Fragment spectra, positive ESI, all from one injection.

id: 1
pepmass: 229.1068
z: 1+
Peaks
91.0547,83 C7H7+
105.0702,133 C8H9+
119.0857,175 C9H11+
123.0806,43
129.0699,67 C10H9+
147.0804,1000 C10H11O+ (loss of CH6O4)
165.0909,394 C10H13O2+ (loss of CH2O2 + H2O)
175.0753,669 C11H11O2+ (loss of 3 H2O)
193.0858,150 C11H13O3+ (loss of 2 H2O)
211.0964,73 C11H15O4+ (loss of H2O)
Interpretation: C11H17O5+; most likely C11H16O5 as [M+H]+. No structure assigned. Estimated probability 0.95. Elutes at 231 s.

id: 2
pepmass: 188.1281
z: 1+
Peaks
79.0548,88 C6H7+
81.0705,27
83.0861,321 C6H11+
93.0704,162 C7H9+ (loss of C2H9NO3)
97.1016,249 C7H13+ (loss of C2H5NO3)
100.1124,22
107.0859,393 C8H11+ (loss of CH7NO3)
109.1014,31
111.0807,870 C7H11O+ (loss of C2H7NO2)
124.1122,133 C8H14N+ (loss of CH2O2 + H2O)
125.0962,1000 C8H13O+ (loss of CH5NO2)
129.0910,23
135.0804,240 C9H11O+ (loss of 2 H2O + NH3)
142.1226,176 C8H16NO+ (loss of CH2O2)
152.1069,123 C9H14NO+ (loss of 2 H2O)
153.0910,610 C9H13O2+ (loss of H2O + NH3)
170.1175,928 C9H16NO2+ (loss of H2O)
171.1015,197 C9H15O3+ (loss of NH3)
Interpretation: Composition C9H18NO3+; not identified further. Likely class: Fatty Acyls. Estimated probability 1.00. Elutes at 244 s.

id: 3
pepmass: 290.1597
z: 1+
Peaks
97.0653,52 C6H9O+
101.0602,154 C5H9O2+
109.0651,190 C7H9O+
111.0444,135 C6H7O2+
113.0601,48 C6H9O2+
121.1015,88
123.0806,131
127.0755,233 C7H11O2+
139.1117,118 C9H15O+
140.1072,76
153.0912,47 C9H13O2+
167.1068,165 C10H15O2+
169.0859,1000 C9H13O3+
185.1174,77 C10H17O3+
191.1066,74 C12H15O2+ (loss of CH9NO4)
209.1175,85 C12H17O3+ (loss of CH7NO3)
219.1018,49 C13H15O3+ (loss of H9NO3)
227.1276,265 C12H19O4+ (loss of CH5NO2)
237.1121,94 C13H17O4+ (loss of 2 H2O + NH3)
255.1227,150 C13H19O5+ (loss of H2O + NH3)
273.1328,211
290.1591,50 C13H24NO6+ (precursor)
Interpretation: Composition C13H24NO6+; not identified further. Estimated probability 0.99. Elutes at 248 s.

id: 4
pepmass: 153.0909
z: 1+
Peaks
79.0548,24
91.0548,67 C7H7+ (loss of C2H6O2)
93.0704,618 C7H9+ (loss of C2H4O2)
95.0496,97 C6H7O+ (loss of C3H6O)
107.0859,90 C8H11+ (loss of CH2O2)
111.0445,54 C6H7O2+ (loss of C3H6)
111.0808,1000 C7H11O+ (loss of C2H2O)
125.0598,26
125.0964,52 C8H13O+ (loss of CO)
135.0804,47 C9H11O+ (loss of H2O)
153.0910,180 C9H13O2+ (precursor)
Interpretation: Composition C9H13O2+; not identified further. Estimated probability 1.00. Elutes at 253 s.

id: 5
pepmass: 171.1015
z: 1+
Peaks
83.0861,446 C6H11+ (loss of C3H4O3)
88.9531,60
93.0704,287 C7H9+ (loss of C2H6O3)
107.0859,335 C8H11+ (loss of CH2O2 + H2O)
111.0808,1000 C7H11O+ (loss of C2H4O2)
125.0963,782 C8H13O+ (loss of CH2O2)
153.0910,208 C9H13O2+ (loss of H2O)
Interpretation: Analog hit: 3-phenyllactic acid | O=C(O)C(O)Cc1ccccc1 | [M+H]+ | delta +4.0313 | +H4. So [M+H]+ of C9H14O3. Suggests four more hydrogens. The link is tentative. Elutes at 252 s.

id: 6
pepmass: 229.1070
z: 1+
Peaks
91.0547,89 C7H7+
95.0860,29
97.0652,52 C6H9O+
105.0703,136 C8H9+
107.0858,31
109.0652,36
109.1015,28
114.0917,43
115.0755,33
119.0857,197 C9H11+
123.0807,79
129.0701,77 C10H9+
137.0961,38
147.0804,1000 C10H11O+ (loss of CH6O4)
151.0757,27
153.0911,29
165.0910,432 C10H13O2+ (loss of CH2O2 + H2O)
169.0863,29
175.0754,684 C11H11O2+ (loss of 3 H2O)
193.0859,147 C11H13O3+ (loss of 2 H2O)
193.1226,34
211.0966,75 C11H15O4+ (loss of H2O)
Interpretation: C11H17O5+; most likely C11H16O5 as [M+H]+. No structure assigned. Estimated probability 0.95. Elutes at 245 s.

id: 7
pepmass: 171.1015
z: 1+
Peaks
83.0861,301 C6H11+ (loss of C3H4O3)
88.9531,45
91.0546,21 C7H7+ (loss of C2H8O3)
93.0704,284 C7H9+ (loss of C2H6O3)
98.1049,23
107.0859,310 C8H11+ (loss of CH2O2 + H2O)
108.0892,25
111.0807,1000 C7H11O+ (loss of C2H4O2)
125.0962,727 C8H13O+ (loss of CH2O2)
126.0996,24
153.0909,197 C9H13O2+ (loss of H2O)
Interpretation: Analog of 3-phenyllactic acid (O=C(O)C(O)Cc1ccccc1); mass difference +4.0313, +H4. Formula C9H14O3, [M+H]+. Reads as four more hydrogens. The scaffold is a hypothesis. Possibly an in-source product of scan 2. Elutes at 246 s.

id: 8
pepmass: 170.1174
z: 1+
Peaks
79.0547,438 C6H7+ (loss of C3H9NO2)
81.0704,135 C6H9+ (loss of C3H7NO2)
83.0497,29
83.0860,551 C6H11+ (loss of C3H5NO2)
86.0605,117 C4H8NO+ (loss of C5H8O)
91.0546,40 C7H7+ (loss of C2H9NO2)
93.0703,186 C7H9+ (loss of C2H7NO2)
97.1015,1000 C7H13+ (loss of C2H3NO2)
100.0760,66 C5H10NO+ (loss of C4H6O)
100.1124,136 C6H14N+ (loss of C3H2O2)
107.0858,974 C8H11+ (loss of CH5NO2)
109.1014,102 C8H13+ (loss of CH3NO2)
110.0683,30
111.0806,53 C7H11O+ (loss of C2H5NO)
117.0700,51 C9H9+ (loss of 2 H2O + NH3)
124.1121,520 C8H14N+ (loss of CH2O2)
125.0961,948 C8H13O+ (loss of CH3NO)
135.0803,445 C9H11O+ (loss of H2O + NH3)
142.1225,333 C8H16NO+ (loss of CO)
152.1068,167 C9H14NO+ (loss of H2O)
153.0908,198 C9H13O2+ (loss of NH3)
170.1173,683 C9H16NO2+ (precursor)
Interpretation: Composition C9H16NO2+; not identified further. Estimated probability 1.00. Elutes at 237 s.

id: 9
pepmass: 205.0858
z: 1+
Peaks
91.0547,132 C7H7+
93.0701,46 C7H9+
105.0338,65 C7H5O+
105.0702,71 C8H9+
107.0858,68 C8H11+ (loss of C4H2O3)
115.0544,68 C9H7+ (loss of C3H6O3)
117.0701,340 C9H9+ (loss of C3H4O3)
119.0858,71 C9H11+ (loss of C3H2O3)
131.0856,406 C10H11+ (loss of C2H2O3)
133.0648,107 C9H9O+ (loss of C3H4O2)
133.1012,48 C10H13+ (loss of C2O3)
135.0804,63 C9H11O+ (loss of C3H2O2)
141.0698,74 C11H9+ (loss of CH2O2 + H2O)
145.0648,241 C10H9O+ (loss of C2H4O2)
149.0961,128 C10H13O+ (loss of C2O2)
159.0804,1000 C11H11O+ (loss of CH2O2)
161.0597,250 C10H9O2+ (loss of C2H4O)
161.0959,75 C11H13O+ (loss of CO2)
163.0751,87 C10H11O2+ (loss of C2H2O)
177.0910,251 C11H13O2+ (loss of CO)
187.0753,423 C12H11O2+ (loss of H2O)
205.0857,405 C12H13O3+ (precursor)
Interpretation: Composition C12H13O3+; not identified further. Estimated probability 1.00. Elutes at 233 s.

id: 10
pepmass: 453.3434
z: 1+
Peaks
96.0811,138 C6H10N+
113.1075,81 C6H13N2+
114.0915,360 C6H12NO+
208.1806,28 C12H22N3+
209.1646,419 C12H21N2O+
226.1911,122 C12H24N3O+
227.1751,62 C12H23N2O2+
228.1592,108 C12H22NO3+
321.2644,27
322.2485,391
339.2750,37
340.2592,59
435.3327,703 C24H43N4O3+ (loss of H2O)
453.3431,1000 C24H45N4O4+ (precursor)
Interpretation: Composition C24H45N4O4+; not identified further. Likely class: Lactams. Estimated probability 0.99. Elutes at 259 s.

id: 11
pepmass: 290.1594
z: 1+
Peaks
81.0704,25
101.0601,149 C5H9O2+
109.0651,163 C7H9O+
111.0444,117 C6H7O2+
121.1014,84
123.0806,80
123.1171,37
127.0754,254 C7H11O2+
139.1117,131 C9H15O+
157.1223,52 C9H17O2+
167.1066,144 C10H15O2+
169.0858,1000 C9H13O3+
181.1220,25
185.1171,97 C10H17O3+
191.1066,23
209.1171,38
219.1013,23
227.1276,274 C12H19O4+ (loss of CH5NO2)
237.1117,42 C13H17O4+ (loss of 2 H2O + NH3)
255.1223,58 C13H19O5+ (loss of H2O + NH3)
273.1330,109 C13H21O6+ (loss of NH3)
290.1594,82 C13H24NO6+ (precursor)
Interpretation: Composition C13H24NO6+; not identified further. Estimated probability 0.99. Elutes at 228 s.

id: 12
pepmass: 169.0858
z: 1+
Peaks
79.0548,87 C6H7+ (loss of C3H6O3)
81.0704,387 C6H9+ (loss of C3H4O3)
95.0859,52 C7H11+ (loss of C2H2O3)
107.0858,24
109.0651,1000 C7H9O+ (loss of C2H4O2)
109.1014,46
111.0443,147 C6H7O2+ (loss of C3H6O)
111.0807,56 C7H11O+ (loss of C2H2O2)
123.0806,372
123.1166,27
127.0755,33
141.0908,20
151.0752,35
151.1116,21
169.0859,48 C9H13O3+ (precursor)
Interpretation: Composition C9H13O3+; not identified further. Estimated probability 1.00. Elutes at 234 s.

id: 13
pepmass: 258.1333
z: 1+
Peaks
91.0546,43 C7H7+
105.0700,34
117.0699,191 C9H9+
119.0856,79 C9H11+
131.0854,135 C10H11+
133.0647,28
133.1010,29
135.0803,25
145.0646,92 C10H9O+
149.0959,59 C10H13O+
159.0802,420 C11H11O+ (loss of CH9NO4)
161.0595,64 C10H9O2+ (loss of C2H11NO3)
161.0958,192 C11H13O+ (loss of CH7NO4)
163.0751,149 C10H11O2+ (loss of C2H9NO3)
177.0907,1000 C11H13O2+ (loss of CH7NO3)
179.1063,66 C11H15O2+ (loss of CH5NO3)
187.0751,347 C12H11O2+ (loss of H9NO3)
195.1013,29
205.0856,740 C12H13O3+ (loss of 2 H2O + NH3)
223.0961,470 C12H15O4+ (loss of H2O + NH3)
241.1065,109
Interpretation: C12H20NO5+; most likely C12H16O5 as [M+NH4]+. No structure assigned. Estimated probability 0.99. Elutes at 228 s.

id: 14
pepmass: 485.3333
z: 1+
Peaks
96.0811,67 C6H10N+
113.1076,22
114.0916,1000 C6H12NO+
131.1179,66 C6H15N2O+
209.1644,82 C12H21N2O+
210.1486,28
224.1286,21
226.1914,67 C12H24N3O+
227.1753,446 C12H23N2O2+
228.1594,298 C12H22NO3+
244.2017,113 C12H26N3O2+
322.2502,35
339.2750,36
340.2593,473 C18H34N3O3+
341.2438,163 C18H33N2O4+
354.2381,34
357.2854,35
407.1912,25
467.2129,27
467.3226,290 C24H43N4O5+ (loss of H2O)
468.3051,34
485.3336,409 C24H45N4O6+ (precursor)
Interpretation: C24H45N4O6+; most likely C24H44N4O6 as [M+H]+. No structure assigned. Likely class: Carboxylic acids and derivatives. Estimated probability 0.92. Elutes at 249 s.

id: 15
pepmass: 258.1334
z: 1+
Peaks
91.0546,41 C7H7+
105.0702,31
117.0700,187 C9H9+
119.0857,74 C9H11+
131.0855,131 C10H11+
133.0648,27
133.1012,30
135.0802,25
145.0647,85 C10H9O+
149.0960,55 C10H13O+
159.0803,418 C11H11O+ (loss of CH9NO4)
161.0596,57 C10H9O2+ (loss of C2H11NO3)
161.0959,180 C11H13O+ (loss of CH7NO4)
163.0752,143 C10H11O2+ (loss of C2H9NO3)
177.0909,1000 C11H13O2+ (loss of CH7NO3)
179.1065,65 C11H15O2+ (loss of CH5NO3)
187.0752,343 C12H11O2+ (loss of H9NO3)
195.1014,26
205.0857,699 C12H13O3+ (loss of 2 H2O + NH3)
223.0963,446 C12H15O4+ (loss of H2O + NH3)
241.1068,101 C12H17O5+ (loss of NH3)
Interpretation: C12H20NO5+; most likely C12H16O5 as [M+NH4]+. No structure assigned. Estimated probability 0.99. Elutes at 234 s.

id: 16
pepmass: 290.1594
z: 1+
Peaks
99.0444,29
101.0601,167 C5H9O2+
109.0651,191 C7H9O+
111.0444,130 C6H7O2+
121.1013,97
123.0806,101
123.1169,35
127.0755,273 C7H11O2+
139.1118,140 C9H15O+
157.1225,48 C9H17O2+
167.1066,172 C10H15O2+
169.0859,1000 C9H13O3+
181.1227,33
185.1172,112 C10H17O3+
191.1064,35
209.1171,60 C12H17O3+ (loss of CH7NO3)
219.1017,25
227.1276,315 C12H19O4+ (loss of CH5NO2)
237.1124,60 C13H17O4+ (loss of 2 H2O + NH3)
255.1225,83 C13H19O5+ (loss of H2O + NH3)
273.1331,150 C13H21O6+ (loss of NH3)
290.1576,58 C13H24NO6+ (precursor)
Interpretation: Composition C13H24NO6+; not identified further. Estimated probability 0.99. Elutes at 233 s.

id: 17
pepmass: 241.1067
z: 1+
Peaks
79.0548,29
91.0547,64 C7H7+
105.0702,51 C8H9+
107.0858,30
117.0701,316 C9H9+
119.0857,93 C9H11+
121.1014,32
131.0856,239 C10H11+
133.0648,46 C9H9O+
133.1011,32
135.0804,52 C9H11O+
145.0647,104 C10H9O+ (loss of C2H8O4)
149.0960,99 C10H13O+ (loss of C2H4O4)
159.0803,515 C11H11O+ (loss of CH6O4)
161.0596,79 C10H9O2+ (loss of C2H8O3)
161.0959,129 C11H13O+ (loss of CH4O4)
163.0752,162 C10H11O2+ (loss of C2H6O3)
177.0909,1000 C11H13O2+ (loss of CH2O2 + H2O)
187.0752,290 C12H11O2+ (loss of 3 H2O)
205.0858,431 C12H13O3+ (loss of 2 H2O)
223.0962,116 C12H15O4+ (loss of H2O)
241.1077,32 C12H17O5+ (precursor)
Interpretation: Composition C12H17O5+; not identified further. Estimated probability 1.00. Elutes at 227 s.

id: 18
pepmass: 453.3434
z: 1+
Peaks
96.0812,125 C6H10N+
113.1076,74 C6H13N2+
114.0915,321 C6H12NO+
208.1808,23
209.1647,378 C12H21N2O+
226.1912,102 C12H24N3O+
227.1752,51 C12H23N2O2+
228.1592,95 C12H22NO3+
321.2644,24
322.2485,359
339.2750,35
340.2594,49 C18H34N3O3+
435.3328,681 C24H43N4O3+ (loss of H2O)
453.3432,1000 C24H45N4O4+ (precursor)
Interpretation: Composition C24H45N4O4+; not identified further. Likely class: Lactams. Estimated probability 0.99. Elutes at 265 s.

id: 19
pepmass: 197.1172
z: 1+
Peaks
81.0704,56 C6H9+
91.0550,63 C7H7+
93.0704,141 C7H9+
95.0860,125 C7H11+
97.0652,91
105.0702,86 C8H9+ (loss of C3H8O3)
107.0858,408 C8H11+ (loss of C3H6O3)
109.0649,65 C7H9O+ (loss of C4H8O2)
109.1015,206 C8H13+ (loss of C3H4O3)
111.0807,61
119.0858,90 C9H11+ (loss of C2H6O3)
121.0651,70 C8H9O+ (loss of C3H8O2)
123.0806,481
133.1012,439 C10H13+ (loss of CH2O2 + H2O)
135.1168,524 C10H15+ (loss of CH2O3)
137.0960,219
139.0754,216
151.0755,51 C9H11O2+ (loss of C2H6O)
151.1116,113 C10H15O+ (loss of CH2O2)
161.0960,371 C11H13O+ (loss of 2 H2O)
179.1065,1000 C11H15O2+ (loss of H2O)
197.1170,736 C11H17O3+ (precursor)
Interpretation: C11H16O3, [M+H]+: Loliolide or an isomer (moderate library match). CC1(C)CC(O)CC2(C)OC(=O)C=C12. Compound class: Benzofurans. Elutes at 269 s.

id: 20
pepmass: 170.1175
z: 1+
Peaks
79.0548,416 C6H7+ (loss of C3H9NO2)
81.0704,151 C6H9+ (loss of C3H7NO2)
82.0737,48
83.0861,505 C6H11+ (loss of C3H5NO2)
86.0606,120 C4H8NO+ (loss of C5H8O)
93.0704,194 C7H9+ (loss of C2H7NO2)
97.1016,1000 C7H13+ (loss of C2H3NO2)
100.0761,61 C5H10NO+ (loss of C4H6O)
100.1125,121 C6H14N+ (loss of C3H2O2)
107.0859,930 C8H11+ (loss of CH5NO2)
109.0651,68 C7H9O+ (loss of C2H7NO)
109.1014,87 C8H13+ (loss of CH3NO2)
110.0684,145
111.0807,47 C7H11O+ (loss of C2H5NO)
124.0839,56
124.1122,508 C8H14N+ (loss of CH2O2)
125.0962,889 C8H13O+ (loss of CH3NO)
135.0804,432 C9H11O+ (loss of H2O + NH3)
142.1226,309 C8H16NO+ (loss of CO)
152.1068,155 C9H14NO+ (loss of H2O)
153.0909,178 C9H13O2+ (loss of NH3)
170.1174,692 C9H16NO2+ (precursor)
Interpretation: Composition C9H16NO2+; not identified further. Estimated probability 1.00. Elutes at 243 s.

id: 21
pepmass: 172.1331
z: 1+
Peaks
81.0704,49 C6H9+ (loss of C3H9NO2)
83.0861,55 C6H11+ (loss of C3H7NO2)
84.0894,22
91.0547,38
93.0703,38
95.0860,71 C7H11+ (loss of C2H7NO2)
108.0891,21
109.1015,1000 C8H13+ (loss of CH5NO2)
111.0808,58 C7H11O+ (loss of C2H7NO)
112.0841,56
119.0858,69 C9H11+ (loss of 2 H2O + NH3)
125.9612,20
126.0996,52
130.9664,58
137.0961,64
148.9770,80
155.1066,179 C9H15O2+ (loss of NH3)
172.1333,34 C9H18NO2+ (precursor)
Interpretation: C9H18NO2+; most likely C9H14O2 as [M+NH4]+. No structure assigned. Estimated probability 0.82. Elutes at 255 s.

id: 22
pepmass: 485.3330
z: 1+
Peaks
96.0812,77 C6H10N+
114.0916,1000 C6H12NO+
128.0708,39
131.1183,53 C6H15N2O+
209.1645,100 C12H21N2O+
224.1281,34
226.1918,53 C12H24N3O+
227.1755,305 C12H23N2O2+
228.1593,496 C12H22NO3+
244.2024,40
245.1851,29
322.2492,33
339.2762,25
340.2593,311 C18H34N3O3+
341.2433,372 C18H33N2O4+
354.2396,39
355.2218,29
357.2858,30
358.2706,50 C18H36N3O4+
467.3233,244 C24H43N4O5+ (loss of H2O)
468.3088,102 C24H42N3O6+ (loss of NH3)
485.3337,418 C24H45N4O6+ (precursor)
Interpretation: C24H45N4O6+; most likely C24H44N4O6 as [M+H]+. No structure assigned. Likely class: Carboxylic acids and derivatives. Estimated probability 0.91. Elutes at 262 s.

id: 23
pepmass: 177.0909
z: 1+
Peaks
79.0550,33
91.0546,129 C7H7+ (loss of C4H6O2)
93.0704,55 C7H9+ (loss of C4H4O2)
95.0494,46 C6H7O+ (loss of C5H6O)
105.0702,64 C8H9+ (loss of C3H4O2)
107.0858,65 C8H11+ (loss of C3H2O2)
115.0543,45 C9H7+ (loss of C2H6O2)
117.0701,1000 C9H9+ (loss of C2H4O2)
119.0858,32
121.0652,32
121.1012,36
128.9509,83
131.0856,542 C10H11+ (loss of CH2O2)
133.1012,27
135.0805,79 C9H11O+ (loss of C2H2O)
135.9452,34
146.9613,39
149.0121,74
149.0961,179 C10H13O+ (loss of CO)
159.0804,324 C11H11O+ (loss of H2O)
159.1168,54
177.0906,799 C11H13O2+ (precursor)
Interpretation: Composition C11H13O2+; not identified further. Estimated probability 1.00. Elutes at 231 s.

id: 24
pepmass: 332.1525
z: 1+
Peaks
81.0704,167 C6H9+
91.0547,214 C7H7+
93.0703,201 C7H9+
97.0653,218 C6H9O+
105.0702,557 C8H9+
107.0859,185 C8H11+
109.0649,154 C7H9O+
119.0856,308 C9H11+
121.1014,393
122.0272,976 C3H8NO2S+
131.0856,1000 C10H11+
133.1012,731 C10H13+
135.1167,169 C10H15+
147.1169,367 C11H15+
149.0963,204 C10H13O+
153.0910,165 C9H13O2+
157.1010,252 C12H13+
163.1117,312 C11H15O+
175.1117,992 C12H15O+
181.1222,219 C11H17O2+
193.1225,394 C12H17O2+
332.1515,417 C15H26NO5S+ (precursor)
Interpretation: C15H26NO5S+; most likely C15H25NO5S as [M+H]+. No structure assigned. Estimated probability 0.74. Elutes at 260 s.

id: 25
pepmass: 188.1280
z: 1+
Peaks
83.0861,399 C6H11+
93.0704,158 C7H9+ (loss of C2H9NO3)
97.1016,34
107.0859,203 C8H11+ (loss of CH7NO3)
111.0808,1000 C7H11O+ (loss of C2H7NO2)
125.0962,937 C8H13O+ (loss of CH5NO2)
129.0914,23
135.0804,45 C9H11O+ (loss of 2 H2O + NH3)
142.1227,29
153.0910,546 C9H13O2+ (loss of H2O + NH3)
170.1175,128 C9H16NO2+ (loss of H2O)
171.1015,231 C9H15O3+ (loss of NH3)
Interpretation: Composition C9H18NO3+; not identified further. Likely class: Lactones. Estimated probability 1.00. Elutes at 250 s.

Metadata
Source given for the study: environmental samples
Acquired on: Q Exactive
Method: positive mode
Data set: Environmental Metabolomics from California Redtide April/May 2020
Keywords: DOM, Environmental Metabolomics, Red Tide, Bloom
